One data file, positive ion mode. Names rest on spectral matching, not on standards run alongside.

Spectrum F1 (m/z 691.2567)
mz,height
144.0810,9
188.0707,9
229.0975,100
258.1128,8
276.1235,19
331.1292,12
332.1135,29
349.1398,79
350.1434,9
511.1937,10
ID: Ion C29H43N2O17+, likely [M+H]+ of C29H42N2O17; structure open. tR 0.8 min.
Fragment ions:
144.0810 C10H10N+
188.0707 C11H10NO2+
229.0975 C13H13N2O2+
258.1128 C15H16NO3+
276.1235 C15H18NO4+
331.1292 C17H19N2O5+
332.1135 C17H18NO6+
349.1398 C17H21N2O6+
511.1937 C23H31N2O11+

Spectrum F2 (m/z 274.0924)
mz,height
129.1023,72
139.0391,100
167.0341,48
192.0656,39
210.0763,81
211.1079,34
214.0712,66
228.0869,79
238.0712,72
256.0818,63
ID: Ion C11H16NO7+, likely [M+H]+ of C11H15NO7; structure open. tR 0.8 min.
Fragment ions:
139.0391 C7H7O3+
167.0341 C8H7O4+
192.0656 C10H10NO3+ (loss of CH6O4)
210.0763 C10H12NO4+ (loss of CH2O2 + H2O)
214.0712 C9H12NO5+ (loss of C2H4O2)
228.0869 C10H14NO5+ (loss of CH2O2)
238.0712 C11H12NO5+ (loss of 2 H2O)
256.0818 C11H14NO6+ (loss of H2O)

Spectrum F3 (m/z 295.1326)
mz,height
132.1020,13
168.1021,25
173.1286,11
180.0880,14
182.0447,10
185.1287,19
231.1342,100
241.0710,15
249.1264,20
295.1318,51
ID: Ion C11H23N2O5S+, likely [M+H]+ of C11H22N2O5S; structure open. Class: Carboxylic acids and derivatives. tR 0.8 min.
Fragment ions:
132.1020 C6H14NO2+
168.1021 C9H14NO2+
173.1286 C8H17N2O2+
185.1287 C9H17N2O2+
231.1342 C10H19N2O4+ (loss of CH4OS)
249.1264 C10H21N2O3S+ (loss of CH2O2)
295.1318 C11H23N2O5S+ precursor

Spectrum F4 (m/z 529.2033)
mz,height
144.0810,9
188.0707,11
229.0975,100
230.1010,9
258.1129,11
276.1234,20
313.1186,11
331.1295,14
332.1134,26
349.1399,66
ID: Ion C23H33N2O12+, likely [M+H]+ of C23H32N2O12; structure open. tR 0.8 min.
Fragment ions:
144.0810 C10H10N+
188.0707 C11H10NO2+
229.0975 C13H13N2O2+
258.1129 C15H16NO3+
276.1234 C15H18NO4+
331.1295 C17H19N2O5+
332.1134 C17H18NO6+
349.1399 C17H21N2O6+

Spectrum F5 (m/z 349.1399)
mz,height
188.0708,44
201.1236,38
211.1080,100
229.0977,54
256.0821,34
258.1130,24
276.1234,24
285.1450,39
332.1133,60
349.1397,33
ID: The ion is C17H21N2O6+. tR 0.8 min.
Fragment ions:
188.0708 C11H10NO2+
201.1236 C9H17N2O3+
211.1080 C10H15N2O3+
229.0977 C13H13N2O2+
256.0821 C11H14NO6+ (loss of C6H7N)
258.1130 C15H16NO3+ (loss of C2H5NO3)
276.1234 C15H18NO4+ (loss of C2H3NO2)
332.1133 C17H18NO6+ (loss of NH3)
349.1397 C17H21N2O6+ precursor

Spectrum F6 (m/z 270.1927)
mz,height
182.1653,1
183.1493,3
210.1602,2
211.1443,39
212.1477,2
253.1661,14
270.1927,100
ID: Ion C12H24N5O2+, likely [M+H]+ of C12H23N5O2; structure open. tR 0.8 min.
Fragment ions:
183.1493 C10H19N2O+ (loss of C2H5N3O)
210.1602 C11H20N3O+ (loss of CH4N2O)
211.1443 C11H19N2O2+ (loss of CH5N3)
253.1661 C12H21N4O2+ (loss of NH3)
270.1927 C12H24N5O2+ precursor
Structure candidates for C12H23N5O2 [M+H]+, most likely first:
cyclo(L-Leu-Arg), CC(C)CC1NC(=O)C(CCCNC(=N)N)NC1=O 43%
CCC(C)C1NC(=O)C(CCCNC(=N)N)NC1=O (in silico) 4%
other 53%

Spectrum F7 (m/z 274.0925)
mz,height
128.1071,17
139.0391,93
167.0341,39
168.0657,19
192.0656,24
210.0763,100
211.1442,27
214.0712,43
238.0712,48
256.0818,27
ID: Ion C11H16NO7+, likely [M+H]+ of C11H15NO7; structure open. tR 0.9 min.
Fragment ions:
128.1071 C7H14NO+
139.0391 C7H7O3+
167.0341 C8H7O4+
168.0657 C8H10NO3+
192.0656 C10H10NO3+ (loss of CH6O4)
210.0763 C10H12NO4+ (loss of CH2O2 + H2O)
214.0712 C9H12NO5+ (loss of C2H4O2)
238.0712 C11H12NO5+ (loss of 2 H2O)
256.0818 C11H14NO6+ (loss of H2O)

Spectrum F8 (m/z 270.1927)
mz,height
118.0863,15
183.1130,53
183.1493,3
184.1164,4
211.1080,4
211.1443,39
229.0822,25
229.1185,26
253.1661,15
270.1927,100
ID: Ion C12H24N5O2+, likely [M+H]+ of C12H23N5O2; structure open. tR 0.9 min.
Fragment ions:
118.0863 C5H12NO2+
183.1130 C9H15N2O2+ (loss of C3H9N3)
183.1493 C10H19N2O+ (loss of C2H5N3O)
211.1443 C11H19N2O2+ (loss of CH5N3)
253.1661 C12H21N4O2+ (loss of NH3)
270.1927 C12H24N5O2+ precursor
Structure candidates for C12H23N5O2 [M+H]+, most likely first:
cyclo(L-Leu-Arg), CC(C)CC1NC(=O)C(CCCNC(=N)N)NC1=O 27%
CCC(C)C1NC(=O)C(CCCNC(=N)N)NC1=O (in silico) 3%
other 70%

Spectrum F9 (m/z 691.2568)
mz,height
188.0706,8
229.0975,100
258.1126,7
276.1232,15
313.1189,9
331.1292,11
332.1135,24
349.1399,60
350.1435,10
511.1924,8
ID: Ion C29H43N2O17+, likely [M+H]+ of C29H42N2O17; structure open. tR 1.0 min.
Fragment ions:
188.0706 C11H10NO2+
229.0975 C13H13N2O2+
258.1126 C15H16NO3+
276.1232 C15H18NO4+
313.1189 C17H17N2O4+
331.1292 C17H19N2O5+
332.1135 C17H18NO6+
349.1399 C17H21N2O6+
511.1924 C23H31N2O11+

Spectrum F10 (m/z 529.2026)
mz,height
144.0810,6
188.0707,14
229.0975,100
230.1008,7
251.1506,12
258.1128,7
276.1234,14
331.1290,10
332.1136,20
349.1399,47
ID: Ion C23H33N2O12+, likely [M+H]+ of C23H32N2O12; structure open. tR 1.0 min.
Fragment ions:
144.0810 C10H10N+
188.0707 C11H10NO2+
229.0975 C13H13N2O2+
258.1128 C15H16NO3+
276.1234 C15H18NO4+
331.1290 C17H19N2O5+
332.1136 C17H18NO6+
349.1399 C17H21N2O6+

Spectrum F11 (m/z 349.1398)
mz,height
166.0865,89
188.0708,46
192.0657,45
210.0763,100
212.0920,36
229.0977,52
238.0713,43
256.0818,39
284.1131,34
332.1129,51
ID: The ion is C17H21N2O6+. tR 1.0 min.
Fragment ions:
166.0865 C9H12NO2+
188.0708 C11H10NO2+
192.0657 C10H10NO3+
210.0763 C10H12NO4+
212.0920 C10H14NO4+
229.0977 C13H13N2O2+
238.0713 C11H12NO5+
256.0818 C11H14NO6+ (loss of C6H7N)
284.1131 C13H18NO6+ (loss of C4H3N)
332.1129 C17H18NO6+ (loss of NH3)

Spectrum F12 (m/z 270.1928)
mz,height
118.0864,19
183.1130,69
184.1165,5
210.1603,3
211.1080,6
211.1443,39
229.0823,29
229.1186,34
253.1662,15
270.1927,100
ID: Ion C12H24N5O2+, likely [M+H]+ of C12H23N5O2; structure open. tR 1.0 min.
Fragment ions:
118.0864 C5H12NO2+
183.1130 C9H15N2O2+ (loss of C3H9N3)
210.1603 C11H20N3O+ (loss of CH4N2O)
211.1443 C11H19N2O2+ (loss of CH5N3)
253.1662 C12H21N4O2+ (loss of NH3)
270.1927 C12H24N5O2+ precursor
Structure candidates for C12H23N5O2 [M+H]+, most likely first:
cyclo(L-Leu-Arg), CC(C)CC1NC(=O)C(CCCNC(=N)N)NC1=O 27%
CCC(C)C1NC(=O)C(CCCNC(=N)N)NC1=O (in silico) 3%
other 70%

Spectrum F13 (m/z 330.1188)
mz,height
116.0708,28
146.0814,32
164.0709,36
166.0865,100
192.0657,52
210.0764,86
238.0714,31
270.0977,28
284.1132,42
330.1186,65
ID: The ion is C14H20NO8+. tR 1.0 min.
Fragment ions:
116.0708 C5H10NO2+
146.0814 C6H12NO3+
164.0709 C9H10NO2+
166.0865 C9H12NO2+
192.0657 C10H10NO3+
210.0764 C10H12NO4+
238.0714 C11H12NO5+ (loss of C3H8O3)
270.0977 C12H16NO6+ (loss of C2H4O2)
284.1132 C13H18NO6+ (loss of CH2O2)
330.1186 C14H20NO8+ precursor

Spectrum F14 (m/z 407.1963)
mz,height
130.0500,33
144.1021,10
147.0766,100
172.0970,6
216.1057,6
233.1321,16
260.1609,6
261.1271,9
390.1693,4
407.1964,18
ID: Ion C16H31N4O6S+, likely [M+H]+ of C16H30N4O6S; structure open. tR 1.1 min.
Fragment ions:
130.0500 C5H8NO3+
144.1021 C7H14NO2+
147.0766 C5H11N2O3+
172.0970 C8H14NO3+
216.1057 C10H18NO2S+
233.1321 C10H21N2O2S+
260.1609 C11H22N3O4+
261.1271 C11H21N2O3S+
407.1964 C16H31N4O6S+ precursor

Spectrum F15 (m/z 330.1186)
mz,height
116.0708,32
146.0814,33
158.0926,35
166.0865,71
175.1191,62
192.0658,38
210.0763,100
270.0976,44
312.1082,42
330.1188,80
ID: The ion is C14H20NO8+. tR 1.1 min.
Fragment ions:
116.0708 C5H10NO2+
146.0814 C6H12NO3+
166.0865 C9H12NO2+
192.0658 C10H10NO3+
210.0763 C10H12NO4+
270.0976 C12H16NO6+ (loss of C2H4O2)
312.1082 C14H18NO7+ (loss of H2O)
330.1188 C14H20NO8+ precursor

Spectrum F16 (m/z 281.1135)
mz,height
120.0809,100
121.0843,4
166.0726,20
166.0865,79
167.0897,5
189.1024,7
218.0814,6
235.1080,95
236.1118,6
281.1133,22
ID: C13H16N2O5, [M+H]+: Asp-Phe or an isomer (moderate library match). C(Cc1ccccc1)(N=C(O)C(N)CC(=O)O)C(=O)O. tR 1.2 min.
Fragment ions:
120.0809 C8H10N+
166.0865 C9H12NO2+
235.1080 C12H15N2O3+ (loss of CH2O2)
281.1133 C13H17N2O5+ precursor

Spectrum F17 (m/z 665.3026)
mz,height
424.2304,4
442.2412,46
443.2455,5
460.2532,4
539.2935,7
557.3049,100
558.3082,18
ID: Not annotated. tR 1.2 min.

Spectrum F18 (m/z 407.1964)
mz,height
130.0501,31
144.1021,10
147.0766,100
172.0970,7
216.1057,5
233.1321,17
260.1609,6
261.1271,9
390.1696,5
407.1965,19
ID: Ion C16H31N4O6S+, likely [M+H]+ of C16H30N4O6S; structure open. tR 1.2 min.
Fragment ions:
130.0501 C5H8NO3+
144.1021 C7H14NO2+
147.0766 C5H11N2O3+
172.0970 C8H14NO3+
216.1057 C10H18NO2S+
233.1321 C10H21N2O2S+
260.1609 C11H22N3O4+
261.1271 C11H21N2O3S+
390.1696 C16H28N3O6S+ (loss of NH3)
407.1965 C16H31N4O6S+ precursor

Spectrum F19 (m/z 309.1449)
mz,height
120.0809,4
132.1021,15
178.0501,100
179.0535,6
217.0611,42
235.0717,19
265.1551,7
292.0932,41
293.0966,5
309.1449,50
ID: Ion C15H21N2O5+, likely [M+H]+ of C15H20N2O5; structure open. tR 1.2 min.
Fragment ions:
120.0809 C8H10N+
132.1021 C6H14NO2+
178.0501 C9H8NO3+
235.0717 C11H11N2O4+ (loss of C4H10O)
265.1551 C14H21N2O3+ (loss of CO2)
309.1449 C15H21N2O5+ precursor

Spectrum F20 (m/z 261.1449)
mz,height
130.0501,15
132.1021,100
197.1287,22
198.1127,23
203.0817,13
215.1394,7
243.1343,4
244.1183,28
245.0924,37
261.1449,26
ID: Ion C11H21N2O5+, likely [M+H]+ of C11H20N2O5; structure open. Class: Carboxylic acids and derivatives. tR 1.2 min.
Fragment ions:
130.0501 C5H8NO3+
132.1021 C6H14NO2+
197.1287 C10H17N2O2+ (loss of CH2O2 + H2O)
198.1127 C10H16NO3+ (loss of CH5NO2)
215.1394 C10H19N2O3+ (loss of CH2O2)
243.1343 C11H19N2O4+ (loss of H2O)
244.1183 C11H18NO5+ (loss of NH3)
261.1449 C11H21N2O5+ precursor
Structure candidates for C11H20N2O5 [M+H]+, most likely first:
gamma-Glutamylleucine, CC(C)CC(NC(=O)CCC(N)C(=O)O)C(=O)O 6%
gamma-Glu-Ile, CCC(C)C(NC(=O)CCC(N)C(=O)O)C(=O)O 5%
other 89%

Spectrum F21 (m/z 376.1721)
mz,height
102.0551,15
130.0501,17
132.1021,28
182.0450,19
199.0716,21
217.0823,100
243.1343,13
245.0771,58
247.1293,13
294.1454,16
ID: Ion C15H26N3O8+, likely [M+H]+ of C15H25N3O8; structure open. tR 1.3 min.
Fragment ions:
102.0551 C4H8NO2+
130.0501 C5H8NO3+
132.1021 C6H14NO2+
182.0450 C8H8NO4+
199.0716 C8H11N2O4+
217.0823 C8H13N2O5+
243.1343 C11H19N2O4+
245.0771 C9H13N2O6+
247.1293 C10H19N2O5+
294.1454 C14H20N3O4+ (loss of CH6O4)

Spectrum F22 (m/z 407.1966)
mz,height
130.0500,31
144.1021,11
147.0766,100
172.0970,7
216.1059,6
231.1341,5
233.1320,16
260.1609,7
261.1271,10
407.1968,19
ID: Ion C16H31N4O6S+, likely [M+H]+ of C16H30N4O6S; structure open. tR 1.3 min.
Fragment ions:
130.0500 C5H8NO3+
144.1021 C7H14NO2+
147.0766 C5H11N2O3+
172.0970 C8H14NO3+
216.1059 C10H18NO2S+
231.1341 C10H19N2O4+
233.1320 C10H21N2O2S+
260.1609 C11H22N3O4+
261.1271 C11H21N2O3S+
407.1968 C16H31N4O6S+ precursor

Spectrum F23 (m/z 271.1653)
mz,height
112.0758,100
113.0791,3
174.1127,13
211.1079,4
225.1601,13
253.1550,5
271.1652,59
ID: Ion C13H23N2O4+, likely [M+H]+ of C13H22N2O4; structure open. tR 1.4 min.
Fragment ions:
112.0758 C6H10NO+
174.1127 C8H16NO3+ (loss of C5H7NO)
225.1601 C12H21N2O2+ (loss of CH2O2)
253.1550 C13H21N2O3+ (loss of H2O)
271.1652 C13H23N2O4+ precursor

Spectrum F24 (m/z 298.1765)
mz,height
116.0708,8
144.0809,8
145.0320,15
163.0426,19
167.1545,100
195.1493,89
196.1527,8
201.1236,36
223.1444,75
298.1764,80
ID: Ion formula probably C14H24N3O4+. tR 1.6 min.
Fragment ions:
116.0708 C5H10NO2+
144.0809 C10H10N+
167.1545 C10H19N2+
195.1493 C11H19N2O+
201.1236 C9H17N2O3+ (loss of C5H7NO)
223.1444 C12H19N2O2+ (loss of C2H5NO2)
298.1764 C14H24N3O4+ precursor

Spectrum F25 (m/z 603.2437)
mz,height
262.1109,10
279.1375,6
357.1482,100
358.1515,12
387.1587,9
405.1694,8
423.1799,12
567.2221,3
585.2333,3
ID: Formula only (level 4): C25H31FN10O7, [M+H]+. tR 1.8 min.
Fragment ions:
387.1587 C18H20FN6O3+
423.1799 C19H20FN10O+

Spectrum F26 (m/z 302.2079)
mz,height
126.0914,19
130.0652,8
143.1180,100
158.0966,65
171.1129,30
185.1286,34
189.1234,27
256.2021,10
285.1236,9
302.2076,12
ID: Ion C14H28N3O4+, likely [M+H]+ of C14H27N3O4; structure open. tR 1.9 min.
Fragment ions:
126.0914 C7H12NO+
130.0652 C9H8N+
143.1180 C7H15N2O+
158.0966 C11H12N+
171.1129 C8H15N2O2+
185.1286 C9H17N2O2+
189.1234 C8H17N2O3+
256.2021 C13H26N3O2+ (loss of CH2O2)
302.2076 C14H28N3O4+ precursor

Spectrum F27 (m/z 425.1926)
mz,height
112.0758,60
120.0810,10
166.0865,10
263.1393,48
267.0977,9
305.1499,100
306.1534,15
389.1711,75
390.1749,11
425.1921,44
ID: Ion C20H29N2O8+, likely [M+H]+ of C20H28N2O8; structure open. tR 1.9 min.
Fragment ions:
112.0758 C6H10NO+
120.0810 C8H10N+
166.0865 C9H12NO2+
263.1393 C14H19N2O3+
267.0977 C12H15N2O5+
305.1499 C16H21N2O4+
389.1711 C20H25N2O6+ (loss of 2 H2O)
425.1921 C20H29N2O8+ precursor

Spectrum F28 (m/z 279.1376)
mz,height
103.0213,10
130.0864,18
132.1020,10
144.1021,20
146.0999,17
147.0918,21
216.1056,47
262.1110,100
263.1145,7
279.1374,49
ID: Ion C11H23N2O4S+, likely [M+H]+ of C11H22N2O4S; structure open. tR 1.9 min.
Fragment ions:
103.0213 C4H7OS+
130.0864 C6H12NO2+
132.1020 C6H14NO2+
144.1021 C7H14NO2+
146.0999 C7H16NS+
147.0918 C9H11N2+
216.1056 C10H18NO2S+ (loss of CH5NO2)
262.1110 C11H20NO4S+ (loss of NH3)
279.1374 C11H23N2O4S+ precursor

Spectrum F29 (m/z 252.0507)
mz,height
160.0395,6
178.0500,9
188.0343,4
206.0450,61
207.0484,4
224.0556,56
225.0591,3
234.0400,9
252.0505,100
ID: Ion C11H10NO6+, likely [M+H]+ of C11H9NO6; structure open. tR 2.0 min.
Fragment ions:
160.0395 C9H6NO2+ (loss of C2H4O4)
178.0500 C9H8NO3+ (loss of C2H2O3)
188.0343 C10H6NO3+ (loss of CH2O2 + H2O)
206.0450 C10H8NO4+ (loss of CH2O2)
224.0556 C10H10NO5+ (loss of CO)
234.0400 C11H8NO5+ (loss of H2O)
252.0505 C11H10NO6+ precursor
Structure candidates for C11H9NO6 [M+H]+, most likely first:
O=C(O)c1cc(C(=O)O)c2c(n1)C(O)C(O)C=C2 (in silico) 13%
other 87%

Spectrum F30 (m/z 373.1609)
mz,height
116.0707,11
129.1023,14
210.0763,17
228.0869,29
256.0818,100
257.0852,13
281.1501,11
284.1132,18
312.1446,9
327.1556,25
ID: Ion C16H25N2O8+, likely [M+H]+ of C16H24N2O8; structure open. tR 2.0 min.
Fragment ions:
116.0707 C5H10NO2+
129.1023 C6H13N2O+
210.0763 C10H12NO4+
228.0869 C10H14NO5+
256.0818 C11H14NO6+
281.1501 C14H21N2O4+ (loss of C2H4O4)
284.1132 C13H18NO6+ (loss of C3H7NO2)
312.1446 C15H22NO6+ (loss of CH3NO2)
327.1556 C15H23N2O6+ (loss of CH2O2)

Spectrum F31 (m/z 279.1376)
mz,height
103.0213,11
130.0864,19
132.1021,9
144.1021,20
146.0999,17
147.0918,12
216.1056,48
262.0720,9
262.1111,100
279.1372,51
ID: The ion is C11H23N2O4S+. tR 2.0 min.
Fragment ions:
103.0213 C4H7OS+
130.0864 C6H12NO2+
132.1021 C6H14NO2+
144.1021 C7H14NO2+
146.0999 C7H16NS+
147.0918 C9H11N2+
216.1056 C10H18NO2S+ (loss of CH5NO2)
262.1111 C11H20NO4S+ (loss of NH3)
279.1372 C11H23N2O4S+ precursor

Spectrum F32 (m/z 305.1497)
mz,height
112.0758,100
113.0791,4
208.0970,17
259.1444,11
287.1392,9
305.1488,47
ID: Ion C16H21N2O4+, likely [M+H]+ of C16H20N2O4; structure open. tR 2.0 min.
Fragment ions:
112.0758 C6H10NO+
208.0970 C11H14NO3+ (loss of C5H7NO)
259.1444 C15H19N2O2+ (loss of CH2O2)
287.1392 C16H19N2O3+ (loss of H2O)
305.1488 C16H21N2O4+ precursor
Structure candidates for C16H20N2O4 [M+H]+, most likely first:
CC(=O)N1CCCC1C(=O)NC(Cc1ccccc1)C(=O)O 23%
CC(=O)NC(Cc1ccccc1)C(=O)N1CCCC1C(=O)O 4%
other 73%

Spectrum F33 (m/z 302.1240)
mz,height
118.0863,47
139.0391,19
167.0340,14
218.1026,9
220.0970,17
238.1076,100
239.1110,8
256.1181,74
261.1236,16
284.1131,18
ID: Ion C13H20NO7+, likely [M+H]+ of C13H19NO7; structure open. tR 2.3 min.
Fragment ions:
118.0863 C5H12NO2+
139.0391 C7H7O3+
167.0340 C8H7O4+
218.1026 C9H16NO5+ (loss of C4H4O2)
220.0970 C12H14NO3+ (loss of CH6O4)
238.1076 C12H16NO4+ (loss of CH2O2 + H2O)
256.1181 C12H18NO5+ (loss of CH2O2)
284.1131 C13H18NO6+ (loss of H2O)

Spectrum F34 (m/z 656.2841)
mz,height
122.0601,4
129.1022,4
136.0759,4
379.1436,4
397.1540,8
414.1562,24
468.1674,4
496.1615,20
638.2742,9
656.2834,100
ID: Best formula C31H38FN7O8 as [M+H]+; not identified further. tR 2.3 min.
Fragment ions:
122.0601 C7H8NO+
129.1022 C6H13N2O+
136.0759 C8H10NO+
397.1540 C25H21N2O3+
496.1615 C24H23FN5O6+
638.2742 C31H37FN7O7+ (loss of H2O)
656.2834 C31H39FN7O8+ precursor

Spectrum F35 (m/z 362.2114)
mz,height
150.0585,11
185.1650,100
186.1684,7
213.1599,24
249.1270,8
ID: Ion C16H32N3O4S+, likely [M+H]+ of C16H31N3O4S; structure open. Class: Polypeptides. tR 2.3 min.
Fragment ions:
150.0585 C5H12NO2S+
185.1650 C10H21N2O+
213.1599 C11H21N2O2+
249.1270 C10H21N2O3S+

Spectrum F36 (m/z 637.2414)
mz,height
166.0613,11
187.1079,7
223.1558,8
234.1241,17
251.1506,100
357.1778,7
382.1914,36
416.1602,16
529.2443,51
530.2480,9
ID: Unknown. tR 2.3 min.

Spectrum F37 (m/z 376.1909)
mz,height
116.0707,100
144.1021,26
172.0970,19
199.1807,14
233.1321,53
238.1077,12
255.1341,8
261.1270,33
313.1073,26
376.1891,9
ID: Ion C16H30N3O5S+, likely [M+H]+ of C16H29N3O5S; structure open. tR 2.4 min.
Fragment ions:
116.0707 C5H10NO2+
144.1021 C7H14NO2+
172.0970 C8H14NO3+
199.1807 C11H23N2O+
233.1321 C10H21N2O2S+
238.1077 C12H16NO4+
255.1341 C12H19N2O4+
261.1270 C11H21N2O3S+
376.1891 C16H30N3O5S+ precursor

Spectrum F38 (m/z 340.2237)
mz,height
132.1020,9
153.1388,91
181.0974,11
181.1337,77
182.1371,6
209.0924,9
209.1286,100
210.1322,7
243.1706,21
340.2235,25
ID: Ion C17H30N3O4+, likely [M+H]+ of C17H29N3O4; structure open. tR 2.4 min.
Fragment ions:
132.1020 C6H14NO2+
153.1388 C9H17N2+
181.0974 C9H13N2O2+
181.1337 C10H17N2O+
209.0924 C10H13N2O3+
209.1286 C11H17N2O2+
243.1706 C12H23N2O3+ (loss of C5H7NO)
340.2235 C17H30N3O4+ precursor

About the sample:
Source: Streptomyces sp. BK042
Instrument: Q Exactive
Extract: methanol-water (1:1)
Method: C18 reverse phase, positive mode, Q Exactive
Medium: R2A
Strain: Streptomyces sp. BK042
Material: culture supernatant
Dataset: Populus trees 153 microbial isolates
Accession: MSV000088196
